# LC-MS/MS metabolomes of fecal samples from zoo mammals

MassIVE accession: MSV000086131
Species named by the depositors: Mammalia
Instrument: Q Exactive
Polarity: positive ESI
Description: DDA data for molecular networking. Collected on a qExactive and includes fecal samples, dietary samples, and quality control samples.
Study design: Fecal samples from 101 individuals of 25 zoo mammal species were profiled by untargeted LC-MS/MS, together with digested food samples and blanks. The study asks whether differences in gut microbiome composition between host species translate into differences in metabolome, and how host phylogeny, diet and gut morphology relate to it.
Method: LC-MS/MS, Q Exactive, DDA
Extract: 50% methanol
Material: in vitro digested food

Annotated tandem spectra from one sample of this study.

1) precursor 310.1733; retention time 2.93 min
140.068 14 C5H11NNaO2+
211.105 100 C8H16N2NaO3+ (loss of C5H9NO)
212.108 2
310.173 71 C13H25N3NaO4+ precursor
What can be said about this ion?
Likely formula C13H25N3O4 ([M+Na]+, ion C13H25N3NaO4+). Likely class: Polypeptides. (p = 0.99)

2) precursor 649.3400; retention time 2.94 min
70.065 8 C4H8N+
74.060 17 C3H8NO+
86.096 62 C5H12N+
173.128 13 C8H17N2O2+
187.144 100 C9H19N2O2+
201.124 7 C9H17N2O3+
203.066 18 C7H11N2O5+
215.139 66 C10H19N2O3+
270.144 9 C12H20N3O4+
298.139 16 C13H20N3O5+
330.166 21 C14H24N3O6+
381.175 8 C16H29O10+
399.187 23
417.198 11
Identity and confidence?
Likely formula C27H48N6O12 ([M+H]+, ion C27H49N6O12+). Likely class: Carboxylic acids and derivatives. (p = 0.99)

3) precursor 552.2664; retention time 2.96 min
70.065 15 C4H8N+
86.096 46 C5H12N+
102.055 42 C4H8NO2+
106.050 9 C3H8NO3+
120.081 55 C8H10N+
177.102 18 C10H13N2O+
187.071 20 C7H11N2O4+
197.128 18 C10H17N2O2+
205.097 100 C11H13N2O2+
215.139 12 C10H19N2O3+
219.134 11 C9H19N2O4+
300.155 8 C13H22N3O5+
306.145 14 C15H20N3O4+
334.139 59 C16H20N3O5+
Which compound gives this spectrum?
Likely formula C25H37N5O9 ([M+H]+, ion C25H38N5O9+). (p = 0.99).
Structure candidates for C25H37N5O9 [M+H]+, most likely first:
  CCC(C)C(NC(=O)C(CCC(=O)O)NC(=O)CNC(=O)C(N)Cc1ccccc1)C(=O)NC(CO)C(=O)O (in silico), p=0.19
  something else, p=0.81

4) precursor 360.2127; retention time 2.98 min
70.065 36 C4H8N+
72.081 21 C4H10N+
86.096 100 C5H12N+
102.055 11 C4H8NO2+
118.086 5 C5H12NO2+
143.118 7 C7H15N2O+
183.113 10 C9H15N2O2+
183.149 26 C10H19N2O+
197.128 7 C10H17N2O2+
201.123 13 C9H17N2O3+
215.139 45 C10H19N2O3+
229.118 25 C10H17N2O4+
243.134 17 C11H19N2O4+
247.110 10
What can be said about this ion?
Likely formula C16H29N3O6 ([M+H]+, ion C16H30N3O6+). (p = 0.98).
Structure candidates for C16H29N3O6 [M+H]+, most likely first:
  Ile-Glu-Val, CCC(C)C(N)C(=O)NC(CCC(=O)O)C(=O)NC(C(=O)O)C(C)C, p=0.43
  Leu-Glu-Val, CC(C)CC(N)C(=O)NC(CCC(=O)O)C(=O)NC(C(=O)O)C(C)C, p=0.09
  something else, p=0.48

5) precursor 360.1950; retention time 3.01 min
70.065 94 C4H8N+
72.081 74 C4H10N+
86.096 100 C5H12N+
102.055 14 C4H8NO2+
132.102 30 C6H14NO2+
143.118 36 C7H15N2O+
171.113 18 C8H15N2O2+
183.149 70 C10H19N2O+
189.123 18 C8H17N2O3+
201.123 50 C9H17N2O3+
211.144 11 C11H19N2O2+
229.118 14 C10H17N2O4+
243.134 24 C11H19N2O4+
247.110 11 C10H19N2O3S+
Best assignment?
Likely formula C16H29N3O4S ([M+H]+, ion C16H30N3O4S+). (p = 0.98).
Structure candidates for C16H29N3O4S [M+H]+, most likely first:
  Pro-Ile-Met, CCC(C)C(NC(=O)C1CCCN1)C(=O)NC(CCSC)C(=O)O, p=0.16
  something else, p=0.84
